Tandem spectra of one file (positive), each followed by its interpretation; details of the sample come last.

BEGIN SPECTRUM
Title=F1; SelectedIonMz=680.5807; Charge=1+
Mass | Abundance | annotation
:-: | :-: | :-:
575.5035 | 58.8 | C37H67O4+
409.3318 | 3.9 | 
407.3156 | 100.0 | C25H43O4+
383.3160 | 77.9 | C23H43O4+
381.3001 | 11.1 | C23H41O4+
263.2372 | 15.0 | C18H31O+
245.2266 | 4.4 | C18H29+
239.2371 | 8.2 | C16H31O+
175.1483 | 2.5 | 
163.1481 | 2.3 | 
161.1325 | 2.6 | 
149.1326 | 2.6 | 
147.1170 | 2.2 | 
145.0860 | 2.7 | 
137.1326 | 4.4 | C10H17+
135.1169 | 3.1 | 
133.1013 | 2.3 | 
123.1169 | 6.8 | C9H15+
121.1011 | 4.1 | C9H13+
109.1011 | 8.7 | C8H13+
97.1009 | 3.0 | 
95.0853 | 12.4 | C7H11+
END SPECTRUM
C41H78NO6+; most likely C41H74O6 as [M+NH4]+. No structure assigned. Likely class: Glycerolipids. Confidence 0.97. RT 23.8 min.

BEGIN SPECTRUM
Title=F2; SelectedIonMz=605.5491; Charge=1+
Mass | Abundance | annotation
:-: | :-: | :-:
605.5507 | 100.0 | precursor
341.3055 | 2.1 | C21H41O3+
267.2682 | 8.1 | C18H35O+
266.2561 | 2.5 | 
265.2526 | 19.1 | C18H33O+
249.2578 | 2.3 | C18H33+
247.2422 | 9.2 | C18H31+
165.1638 | 4.1 | C12H21+
163.1481 | 3.3 | C12H19+
151.1482 | 4.7 | C11H19+
149.1325 | 8.0 | C11H17+
137.1325 | 6.7 | C10H17+
135.1169 | 16.7 | C10H15+
125.1323 | 2.2 | C9H17+
123.1168 | 13.7 | C9H15+
121.1011 | 14.6 | C9H13+
111.1167 | 11.1 | C8H15+
109.1011 | 27.1 | C8H13+
107.0855 | 3.8 | C8H11+
97.1009 | 20.3 | C7H13+
95.0853 | 37.0 | C7H11+
93.0696 | 3.6 | C7H9+
END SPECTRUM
C39H73O4+; most likely C39H74O5 as [M+H-H2O]+. No structure assigned. Likely class: Glycerolipids. Confidence 0.95. RT 24.1 min.

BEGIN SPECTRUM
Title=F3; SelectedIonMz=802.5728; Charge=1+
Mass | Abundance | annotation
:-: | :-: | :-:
418.3078 | 25.9 | C22H45NO4P+
385.2737 | 100.0 | C25H37O3+
338.3418 | 2.1 | 
320.3312 | 16.3 | C22H42N+
185.0770 | 4.0 | 
184.0733 | 22.7 | C5H15NO4P+
159.1167 | 2.9 | 
157.1012 | 2.0 | 
147.1167 | 2.6 | 
145.1011 | 4.4 | C11H13+
143.0856 | 2.2 | 
133.1011 | 4.6 | C10H13+
131.0855 | 5.7 | C10H11+
121.1010 | 3.6 | 
119.0854 | 6.3 | C9H11+
117.0698 | 3.7 | 
109.1010 | 2.1 | 
107.0854 | 4.7 | C8H11+
105.0697 | 4.6 | C8H9+
95.0852 | 4.0 | C7H11+
93.0696 | 6.4 | C7H9+
91.0539 | 6.4 | C7H7+
END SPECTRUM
Composition C47H81NO7P+; not identified further. Likely class: Glycerophospholipids. Confidence 0.96. RT 21.3 min.

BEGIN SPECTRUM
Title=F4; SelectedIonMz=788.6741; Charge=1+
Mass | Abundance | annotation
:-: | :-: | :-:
601.5186 | 100.0 | C39H69O4+
575.5026 | 16.5 | C37H67O4+
573.4877 | 19.6 | C37H65O4+
545.4556 | 16.0 | C35H61O4+
543.4408 | 20.3 | C35H59O4+
517.4244 | 19.4 | C33H57O4+
515.4081 | 26.1 | C33H55O4+
493.4247 | 80.0 | C31H57O4+
491.4089 | 83.4 | C31H55O4+
489.3937 | 71.0 | C31H53O4+
265.2524 | 16.4 | C18H33O+
263.2372 | 16.8 | C18H31O+
184.0733 | 22.1 | 
163.1479 | 19.9 | C12H19+
161.1323 | 24.0 | C12H17+
135.1168 | 40.3 | C10H15+
123.1167 | 18.9 | C9H15+
121.1010 | 28.4 | C9H13+
109.1010 | 29.5 | C8H13+
107.0853 | 16.6 | C8H11+
95.0852 | 43.2 | C7H11+
93.0695 | 19.1 | C7H9+
END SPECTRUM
Level 3: TG 46:4 | C49H86O6 | [M+NH4]+. Only the total of carbons and double bonds is known. RT 25.5 min.

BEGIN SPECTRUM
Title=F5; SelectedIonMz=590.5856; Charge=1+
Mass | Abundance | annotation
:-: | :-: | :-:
572.5768 | 2.1 | 
354.3734 | 2.5 | 
282.2795 | 2.6 | 
268.2638 | 8.6 | C17H34NO+
264.2687 | 13.4 | C18H34N+
254.2480 | 20.1 | C16H32NO+
250.2532 | 43.9 | C17H32N+
238.2530 | 5.1 | C16H32N+
236.2375 | 100.0 | C16H30N+
224.2375 | 12.6 | C15H30N+
END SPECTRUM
Composition C39H76NO2+; not identified further. Likely class: Sphingolipids. Confidence 0.99. RT 23.9 min.

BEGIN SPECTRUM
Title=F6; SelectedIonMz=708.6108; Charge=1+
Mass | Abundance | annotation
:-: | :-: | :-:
577.5103 | 5.4 | 
576.5073 | 53.5 | 
575.5040 | 63.9 | C37H67O4+
437.3602 | 10.1 | 
436.3506 | 53.4 | 
435.3472 | 100.0 | C27H47O4+
412.3510 | 39.6 | 
411.3472 | 86.4 | C25H47O4+
410.3353 | 7.5 | 
409.3322 | 14.5 | C25H45O4+
264.2408 | 5.6 | 
263.2373 | 17.6 | C18H31O+
245.2269 | 5.1 | C18H29+
239.2373 | 9.8 | C16H31O+
137.1328 | 5.8 | C10H17+
135.1171 | 5.4 | C10H15+
123.1170 | 9.9 | C9H15+
121.1012 | 5.6 | C9H13+
109.1012 | 13.4 | C8H13+
99.0803 | 15.5 | C6H11O+
97.1010 | 4.7 | C7H13+
95.0854 | 18.1 | C7H11+
END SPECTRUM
Lipid: TG 40:2 (C43H78O6, [M+NH4]+). RT 24.5 min.

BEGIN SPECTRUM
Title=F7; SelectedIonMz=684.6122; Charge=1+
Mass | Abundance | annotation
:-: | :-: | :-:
551.5035 | 42.7 | C35H67O4+
467.4094 | 2.6 | 
439.3783 | 3.4 | 
411.3467 | 100.0 | C25H47O4+
239.2370 | 12.0 | C16H31O+
137.1325 | 2.6 | 
123.1168 | 3.6 | 
109.1011 | 5.9 | C8H13+
99.0802 | 7.4 | C6H11O+
97.1009 | 2.5 | 
95.0853 | 7.0 | C7H11+
END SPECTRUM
triacylglycerol; TG 38:0; C41H78O6; [M+NH4]+. Sum composition; the individual chains are not resolved. RT 25.2 min.

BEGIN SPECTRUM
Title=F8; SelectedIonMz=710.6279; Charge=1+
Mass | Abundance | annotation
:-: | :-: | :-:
578.5226 | 32.1 | 
577.5191 | 58.1 | C37H69O4+
550.4918 | 3.7 | 
549.4877 | 6.8 | C35H65O4+
465.3941 | 4.3 | C29H53O4+
439.3781 | 7.6 | C27H51O4+
438.3663 | 34.8 | 
437.3628 | 100.0 | C27H49O4+
412.3508 | 22.9 | 
411.3470 | 69.7 | C25H47O4+
265.2527 | 15.7 | C18H33O+
247.2423 | 4.7 | C18H31+
239.2372 | 9.1 | C16H31O+
149.1326 | 3.3 | 
135.1170 | 6.7 | C10H15+
123.1169 | 5.5 | C9H15+
121.1012 | 6.0 | C9H13+
111.1168 | 3.4 | 
109.1011 | 9.2 | C8H13+
99.0802 | 10.8 | C6H11O+
97.1010 | 5.5 | C7H13+
95.0853 | 11.5 | C7H11+
END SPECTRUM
triacylglycerol; TG 40:1; C43H80O6; [M+NH4]+. Sum composition; the individual chains are not resolved. RT 25.2 min.

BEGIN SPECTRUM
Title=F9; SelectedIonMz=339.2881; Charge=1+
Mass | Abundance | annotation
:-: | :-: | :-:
339.2892 | 100.0 | precursor
265.2525 | 7.8 | C18H33O+ (C3H6O2 lost)
247.2421 | 5.1 | C18H31+ (C3H8O3 lost)
177.1638 | 1.5 | C13H21+
165.1637 | 1.6 | C12H21+
163.1481 | 2.7 | C12H19+
153.1274 | 1.6 | C10H17O+
151.1482 | 1.4 | C11H19+
149.1324 | 5.7 | C11H17+
139.1117 | 2.5 | C9H15O+
135.1169 | 10.1 | C10H15+
125.0961 | 1.8 | C8H13O+
123.1168 | 3.2 | C9H15+
121.1011 | 9.5 | C9H13+
111.1167 | 4.1 | C8H15+
111.0803 | 1.8 | C7H11O+
109.1011 | 8.0 | C8H13+
107.0854 | 3.4 | C8H11+
97.1009 | 8.9 | C7H13+
97.0646 | 1.6 | C6H9O+
95.0852 | 10.6 | C7H11+
93.0696 | 2.2 | C7H9+
END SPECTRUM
Composition C21H39O3+; not identified further. Possibly formed in the source. Confidence 1.00. RT 23.1 min.

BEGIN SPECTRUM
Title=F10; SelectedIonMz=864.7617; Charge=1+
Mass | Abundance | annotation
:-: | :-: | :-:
591.4979 | 100.0 | C37H67O5+
577.5182 | 28.9 | C37H69O4+
565.4811 | 29.1 | C35H65O5+
551.5033 | 85.7 | C35H67O4+
545.4562 | 15.9 | 
543.4413 | 24.2 | 
519.4399 | 30.3 | 
315.1931 | 20.6 | 
279.2313 | 22.7 | C18H31O2+
161.1322 | 16.3 | C12H17+
147.1166 | 26.8 | C11H15+
145.1012 | 16.2 | C11H13+
135.1166 | 22.1 | C10H15+
133.1010 | 21.6 | C10H13+
131.0853 | 22.1 | C10H11+
121.1010 | 29.4 | C9H13+
119.0854 | 19.5 | C9H11+
109.1010 | 34.3 | C8H13+
105.0696 | 19.9 | C8H9+
95.0851 | 46.5 | C7H11+
93.0695 | 20.4 | C7H9+
91.0539 | 19.9 | C7H7+
END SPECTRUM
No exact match. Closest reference: TG 50:3 ([M+NH4]+ 846.7545), shifted by +18.0106 (+H2O). Ion formula C53H102NO7+. The scaffold is a hypothesis. RT 25.7 min.

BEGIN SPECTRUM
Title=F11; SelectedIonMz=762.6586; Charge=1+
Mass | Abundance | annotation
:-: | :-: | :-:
576.5070 | 14.0 | 
575.5035 | 78.5 | C37H67O4+
573.4877 | 33.3 | C37H65O4+
545.4567 | 20.9 | C35H61O4+
517.4259 | 24.4 | C33H57O4+
491.4095 | 28.1 | C31H55O4+
490.3976 | 14.4 | 
489.3943 | 100.0 | C31H53O4+
467.4095 | 88.4 | C29H55O4+
465.3943 | 57.7 | C29H53O4+
463.3783 | 27.0 | C29H51O4+
313.2739 | 15.5 | C19H37O3+
261.2214 | 15.7 | C18H29O+
239.2371 | 13.0 | C16H31O+
163.1482 | 16.8 | C12H19+
135.1170 | 36.4 | C10H15+
123.1169 | 16.9 | C9H15+
121.1011 | 21.9 | C9H13+
109.1011 | 26.1 | C8H13+
107.0854 | 15.9 | C8H11+
95.0853 | 37.7 | C7H11+
93.0697 | 16.9 | C7H9+
END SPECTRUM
[M+NH4]+ of TG 44:3, C47H84O6 (rule-based lipid annotation). RT 25.5 min.

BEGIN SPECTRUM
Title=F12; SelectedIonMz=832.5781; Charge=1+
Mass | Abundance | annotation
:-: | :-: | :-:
780.1400 | 3.8 | 
773.5098 | 11.6 | C43H75NaO8P+ (C3H9N lost)
649.5161 | 100.0 | 
627.5325 | 17.5 | 
610.1497 | 3.6 | 
597.2318 | 3.0 | 
597.1607 | 3.6 | 
584.4285 | 3.8 | 
341.3042 | 9.9 | C21H41O3+
286.0376 | 3.1 | 
146.9814 | 43.0 | C2H5NaO4P+
142.9938 | 4.0 | 
111.0785 | 3.1 | 
END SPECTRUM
Composition C46H84NNaO8P+; not identified further. Likely class: Glycerophospholipids. Confidence 0.91. RT 20.4 min.

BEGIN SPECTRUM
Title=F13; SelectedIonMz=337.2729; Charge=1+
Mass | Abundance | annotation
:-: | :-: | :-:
337.2738 | 100.0 | precursor
263.2370 | 11.8 | C18H31O+ (C3H6O2 lost)
245.2264 | 5.0 | C18H29+ (C3H8O3 lost)
175.1481 | 3.1 | C13H19+
163.1481 | 3.5 | C12H19+
161.1325 | 4.1 | C12H17+
151.1481 | 1.8 | C11H19+
149.1324 | 3.6 | C11H17+
147.1168 | 3.8 | C11H15+
137.1325 | 3.8 | C10H17+
135.1168 | 4.2 | C10H15+
133.1012 | 4.1 | C10H13+
123.1168 | 7.0 | C9H15+
121.1011 | 5.3 | C9H13+
119.0855 | 2.8 | C9H11+
111.1167 | 1.5 | C8H15+
109.1010 | 11.2 | C8H13+
107.0853 | 3.4 | C8H11+
105.0696 | 1.6 | C8H9+
97.1009 | 4.8 | C7H13+
95.0852 | 14.5 | C7H11+
93.0696 | 2.7 | C7H9+
END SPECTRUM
Composition C21H37O3+; not identified further. Confidence 1.00. RT 22.2 min.

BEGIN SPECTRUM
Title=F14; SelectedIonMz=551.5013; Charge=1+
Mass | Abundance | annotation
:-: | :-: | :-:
551.5035 | 100.0 | precursor
240.2401 | 2.5 | 
239.2370 | 34.8 | C16H31O+
221.2264 | 8.9 | C16H29+
211.2061 | 2.1 | 
165.1638 | 5.2 | C12H21+
151.1481 | 7.2 | C11H19+
137.1325 | 18.2 | C10H17+
125.1324 | 4.8 | C9H17+
123.1168 | 39.6 | C9H15+
111.1167 | 10.1 | C8H15+
110.1042 | 2.2 | 
109.1011 | 67.8 | C8H13+
97.1009 | 28.3 | C7H13+
96.0886 | 2.9 | 
95.0852 | 99.5 | C7H11+
END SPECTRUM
Composition C35H67O4+; not identified further. Likely class: Glycerolipids. Confidence 1.00. RT 23.0 min.

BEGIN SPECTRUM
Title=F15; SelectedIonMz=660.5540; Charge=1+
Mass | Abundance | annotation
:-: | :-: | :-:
361.2733 | 10.9 | C23H37O3+
339.2891 | 100.0 | C21H39O3+
287.2369 | 11.5 | C20H31O+
269.2262 | 13.6 | C20H29+
265.2513 | 4.3 | 
203.1796 | 14.0 | C15H23+
189.1637 | 4.4 | C14H21+
185.1325 | 3.6 | 
171.1168 | 3.5 | 
149.1323 | 3.7 | 
147.1165 | 3.7 | 
145.1009 | 3.9 | 
135.1168 | 7.3 | C10H15+
133.1012 | 6.5 | C10H13+
131.0857 | 3.6 | 
121.1010 | 8.4 | C9H13+
119.0854 | 5.5 | C9H11+
109.1010 | 6.5 | C8H13+
107.0853 | 4.3 | C8H11+
105.0698 | 4.8 | C8H9+
95.0852 | 9.3 | C7H11+
93.0693 | 3.7 | 
END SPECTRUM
Tentative composition C41H74NO5+. RT 22.0 min.

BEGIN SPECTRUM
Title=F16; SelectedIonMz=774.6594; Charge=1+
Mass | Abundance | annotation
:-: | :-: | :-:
774.6597 | 6.0 | precursor
551.5030 | 100.0 | C35H67O4+
501.3936 | 65.0 | C32H53O4+
313.2741 | 3.4 | 
261.2216 | 2.0 | 
239.2370 | 11.1 | C16H31O+
161.1323 | 79.4 | C12H17+
137.1323 | 2.4 | 
123.1167 | 3.3 | 
119.0854 | 3.4 | 
109.1011 | 6.7 | C8H13+
97.1009 | 2.4 | 
95.0852 | 7.7 | C7H11+
END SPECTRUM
C48H88NO6+; most likely C48H84O6 as [M+NH4]+. No structure assigned. Likely class: Glycerolipids. Confidence 1.00. RT 26.0 min.
Ranked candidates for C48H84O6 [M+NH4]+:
CCCCCCCCCCCCCCCC(=O)OCC(COC(=O)CCCCCCCCCCCCCCC)OC(=O)C(C)c1ccc(CC(C)C)cc1 (30%)
CCCCCCCCCCCCCCCC(=O)OCC(COC(=O)C(C)c1ccc(CC(C)C)cc1)OC(=O)CCCCCCCCCCCCCCC (in silico) (3%)
not listed (67%)

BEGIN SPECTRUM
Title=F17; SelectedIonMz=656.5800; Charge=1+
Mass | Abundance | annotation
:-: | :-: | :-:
551.5038 | 34.4 | C35H67O4+
383.3159 | 100.0 | C23H43O4+
239.2372 | 11.1 | C16H31O+
137.1326 | 2.1 | 
123.1169 | 3.0 | 
109.1011 | 4.8 | C8H13+
95.0853 | 5.8 | C7H11+
END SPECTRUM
C39H78NO6+; most likely C39H74O6 as [M+NH4]+. No structure assigned. Likely class: Glycerolipids. Confidence 0.99. RT 24.5 min.

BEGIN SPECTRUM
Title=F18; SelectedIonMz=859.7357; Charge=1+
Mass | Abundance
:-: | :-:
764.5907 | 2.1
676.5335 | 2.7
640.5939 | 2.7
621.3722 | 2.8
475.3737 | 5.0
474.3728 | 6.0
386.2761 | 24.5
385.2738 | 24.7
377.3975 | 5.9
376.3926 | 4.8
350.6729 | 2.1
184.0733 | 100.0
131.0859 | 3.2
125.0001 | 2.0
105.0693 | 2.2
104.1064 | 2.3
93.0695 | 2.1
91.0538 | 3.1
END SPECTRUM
No annotation. RT 23.6 min.

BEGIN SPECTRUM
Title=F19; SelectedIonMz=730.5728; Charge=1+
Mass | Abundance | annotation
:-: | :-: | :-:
393.2968 | 3.6 | 
392.2931 | 18.6 | 
340.2929 | 20.8 | 
339.2896 | 100.0 | C21H39O3+
313.2744 | 3.5 | 
294.3159 | 9.1 | C20H40N+
265.2529 | 3.7 | 
247.2425 | 2.2 | 
135.1171 | 3.0 | 
121.1013 | 2.7 | 
109.1012 | 2.2 | 
97.1011 | 2.1 | 
95.0854 | 2.8 | 
END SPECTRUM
Composition C41H81NO7P+; not identified further. Likely class: Glycerophospholipids. Confidence 0.99. RT 22.8 min.

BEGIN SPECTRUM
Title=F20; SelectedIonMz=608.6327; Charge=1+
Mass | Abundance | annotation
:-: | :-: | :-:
590.6240 | 44.2 | C40H80NO+ (H2O lost)
340.3576 | 32.6 | C22H46NO+
286.3105 | 14.8 | C18H40NO+
268.2999 | 100.0 | C18H38N+
97.1010 | 2.8 | 
END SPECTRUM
C40H82NO2+; most likely C40H81NO2 as [M+H]+. No structure assigned. Likely class: Fatty Acyls. Confidence 1.00. RT 25.0 min.
Ranked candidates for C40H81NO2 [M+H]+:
N-[(2S,3R)-3-hydroxyoctadecan-2-yl]docosanamide, CCCCCCCCCCCCCCCCCCCCCC(=O)NC(C)C(O)CCCCCCCCCCCCCCC (30%)
CCCCCCCCCCCCCCCCCCCCCC(=O)NC(CO)CCCCCCCCCCCCCCCC (in silico) (5%)
not listed (65%)

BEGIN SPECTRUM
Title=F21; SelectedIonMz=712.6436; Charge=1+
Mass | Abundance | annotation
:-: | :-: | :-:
552.5073 | 5.5 | 
551.5035 | 19.3 | C35H67O4+
524.4758 | 10.0 | 
523.4721 | 41.3 | C33H63O4+
496.4441 | 6.6 | 
495.4410 | 29.9 | C31H59O4+
468.4130 | 12.9 | 
467.4093 | 60.9 | C29H55O4+
440.3819 | 19.8 | 
439.3784 | 100.0 | C27H51O4+
313.2738 | 2.0 | 
239.2370 | 11.6 | C16H31O+
211.2058 | 11.6 | C14H27O+
183.1745 | 6.4 | C12H23O+
155.1431 | 11.4 | C10H19O+
137.1325 | 7.3 | C10H17+
127.1117 | 5.9 | C8H15O+
123.1169 | 8.2 | C9H15+
111.1167 | 3.5 | 
109.1011 | 15.6 | C8H13+
97.1009 | 5.1 | C7H13+
95.0853 | 20.5 | C7H11+
END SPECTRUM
Lipid: TG 40:0 (C43H82O6, [M+NH4]+). Sum composition; the individual chains are not resolved. RT 25.8 min.

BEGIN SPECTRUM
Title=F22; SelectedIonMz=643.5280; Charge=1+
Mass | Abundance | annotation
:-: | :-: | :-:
643.5294 | 58.9 | precursor
625.5195 | 14.2 | C41H69O4+ (H2O lost)
551.4824 | 14.6 | C38H63O2+ (C3H8O3 lost)
361.2738 | 16.1 | C23H37O3+
339.2894 | 72.6 | C21H39O3+
313.2523 | 9.4 | C22H33O+
287.2372 | 100.0 | C20H31O+
269.2265 | 54.1 | C20H29+
259.2424 | 20.7 | C19H31+
245.2267 | 9.8 | C18H29+
203.1796 | 43.8 | C15H23+
199.1483 | 9.6 | C15H19+
189.1639 | 24.1 | C14H21+
185.1325 | 13.1 | C14H17+
175.1482 | 15.2 | C13H19+
171.1170 | 9.7 | C13H15+
135.1170 | 10.6 | C10H15+
133.1012 | 13.5 | C10H13+
121.1011 | 15.8 | C9H13+
119.0855 | 11.9 | C9H11+
109.1012 | 8.8 | C8H13+
95.0853 | 13.4 | C7H11+
END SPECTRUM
Composition C41H71O5+; not identified further. Likely class: Glycerolipids. Confidence 1.00. RT 22.1 min.

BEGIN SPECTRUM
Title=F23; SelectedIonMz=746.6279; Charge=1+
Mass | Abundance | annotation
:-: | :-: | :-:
524.4755 | 12.6 | 
523.4720 | 100.0 | C33H63O4+
502.3979 | 3.8 | 
501.3942 | 29.8 | C32H53O4+
474.3659 | 4.4 | 
473.3624 | 40.8 | C30H49O4+
239.2370 | 6.0 | C16H31O+
211.2058 | 7.3 | C14H27O+
162.1358 | 3.3 | 
161.1324 | 77.1 | C12H17+
137.1326 | 2.3 | 
123.1168 | 3.6 | 
119.0855 | 2.5 | 
109.1010 | 5.1 | C8H13+
97.1009 | 2.3 | 
95.0853 | 6.4 | C7H11+
END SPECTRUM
C46H84NO6+; most likely C46H80O6 as [M+NH4]+. No structure assigned. Likely class: Glycerolipids. Confidence 0.94. RT 25.2 min.
Ranked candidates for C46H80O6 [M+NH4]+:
CCCCCCCCCCCCCCCC(=O)OCC(COC(=O)CCCCCCCCCCCCC)OC(=O)C(C)c1ccc(CC(C)C)cc1 (in silico) (15%)
CCCCCCCCCCCCCCCC(=O)OCC(COC(=O)C(C)c1ccc(CC(C)C)cc1)OC(=O)CCCCCCCCCCCCC (in silico) (4%)
not listed (81%)

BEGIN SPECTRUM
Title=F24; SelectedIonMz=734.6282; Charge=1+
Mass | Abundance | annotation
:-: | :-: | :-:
576.5068 | 34.2 | 
575.5036 | 100.0 | C37H67O4+
463.3775 | 4.7 | C29H51O4+
462.3660 | 12.5 | 
461.3626 | 50.1 | C29H49O4+
439.3784 | 3.8 | 
438.3663 | 9.4 | 
437.3628 | 41.6 | C27H49O4+
435.3468 | 4.0 | 
313.2740 | 4.9 | C19H37O3+
263.2372 | 12.2 | C18H31O+
245.2266 | 3.5 | 
239.2372 | 8.8 | C16H31O+
163.1482 | 3.6 | 
137.1326 | 4.7 | C10H17+
135.1170 | 5.0 | C10H15+
125.0962 | 5.2 | C8H13O+
123.1169 | 8.0 | C9H15+
121.1012 | 4.8 | C9H13+
109.1012 | 10.4 | C8H13+
97.1010 | 14.4 | C7H13+
95.0853 | 13.3 | C7H11+
END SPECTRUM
Lipid: TG 42:3 (C45H80O6, [M+NH4]+). Sum composition; the individual chains are not resolved. RT 24.9 min.

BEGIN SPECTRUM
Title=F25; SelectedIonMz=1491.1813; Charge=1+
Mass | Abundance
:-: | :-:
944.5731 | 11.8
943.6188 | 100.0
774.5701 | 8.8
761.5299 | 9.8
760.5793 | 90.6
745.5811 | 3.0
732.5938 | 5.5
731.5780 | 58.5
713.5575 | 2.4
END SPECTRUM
No annotation. RT 20.1 min.

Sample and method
Organism: Homo sapiens
Sample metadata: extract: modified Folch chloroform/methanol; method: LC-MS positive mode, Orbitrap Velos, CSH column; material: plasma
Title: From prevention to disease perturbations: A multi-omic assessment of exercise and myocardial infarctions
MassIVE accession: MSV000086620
